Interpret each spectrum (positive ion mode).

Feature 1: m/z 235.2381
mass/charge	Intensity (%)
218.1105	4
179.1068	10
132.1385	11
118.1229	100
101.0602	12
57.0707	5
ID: The ion is C12H31N2O2+. Confidence 0.97. Elutes at 31.7 min. Energy setting: 30.
Peaks: m/z 57.0707 C4H9+; m/z 101.0602 C5H9O2+; m/z 118.1229 C6H16NO+; m/z 132.1385 C7H18NO+

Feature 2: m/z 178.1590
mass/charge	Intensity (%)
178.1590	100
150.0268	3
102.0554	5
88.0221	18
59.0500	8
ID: No confident match or formula. Elutes at 32.1 min. Energy setting: 30.

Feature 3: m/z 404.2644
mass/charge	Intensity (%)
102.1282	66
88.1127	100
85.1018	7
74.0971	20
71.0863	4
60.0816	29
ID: Precursor ion composition C20H38NO7+; no structure assigned. Elutes at 32.0 min. Energy setting: 30.
Peaks: m/z 85.1018 C6H13+

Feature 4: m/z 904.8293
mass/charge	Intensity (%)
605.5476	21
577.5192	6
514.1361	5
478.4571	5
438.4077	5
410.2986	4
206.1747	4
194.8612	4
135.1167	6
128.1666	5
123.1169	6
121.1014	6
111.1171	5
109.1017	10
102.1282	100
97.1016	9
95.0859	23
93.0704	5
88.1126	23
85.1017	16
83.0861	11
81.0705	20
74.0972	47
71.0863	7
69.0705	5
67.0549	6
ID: The ion is C57H110NO6+. Confidence 0.96. Elutes at 31.8 min. Energy setting: 30.
Peaks: m/z 67.0549 C5H7+; m/z 69.0705 C5H9+; m/z 71.0863 C5H11+; m/z 81.0705 C6H9+; m/z 83.0861 C6H11+; m/z 85.1017 C6H13+; m/z 93.0704 C7H9+; m/z 95.0859 C7H11+; m/z 97.1016 C7H13+; m/z 109.1017 C8H13+; m/z 111.1171 C8H15+; m/z 121.1014 C9H13+; m/z 123.1169 C9H15+; m/z 135.1167 C10H15+; m/z 206.1747 C10H24NO3+; m/z 577.5192 C37H69O4+

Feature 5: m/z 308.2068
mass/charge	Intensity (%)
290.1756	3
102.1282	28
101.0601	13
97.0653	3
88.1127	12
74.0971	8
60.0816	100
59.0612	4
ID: The ion is C14H30NO6+. Confidence 0.99. Elutes at 31.7 min. Energy setting: 30.
Peaks: m/z 60.0816 C3H10N+; m/z 74.0971 C4H12N+; m/z 88.1127 C5H14N+; m/z 101.0601 C5H9O2+; m/z 102.1282 C6H16N+

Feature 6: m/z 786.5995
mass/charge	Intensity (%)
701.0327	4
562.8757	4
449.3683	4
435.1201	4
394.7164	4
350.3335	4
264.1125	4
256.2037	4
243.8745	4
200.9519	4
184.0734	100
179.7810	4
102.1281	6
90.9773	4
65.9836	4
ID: phosphatidylcholine; PC 36:2; C44H84NO8P; [M+H]+. Elutes at 32.9 min. Energy setting: 30.
Peaks: m/z 102.1281 C6H16N+; m/z 184.0734 C5H15NO4P+

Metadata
Organism or sample type: Homo sapiens
Acquired on: Thermo Q Exactive Orbitrap
Sample: extract: methanol/MTBE/water lipid extraction (upper MTBE phase); material: pancreatic cancer cells; strain: MiaPaCa-2; chromatography: Reversed phase; Cadenza CD-C18 HPLC column (3.0 μm) 2.0 mm i.d. x 150 mm length (Imtakt, CD025)
Study: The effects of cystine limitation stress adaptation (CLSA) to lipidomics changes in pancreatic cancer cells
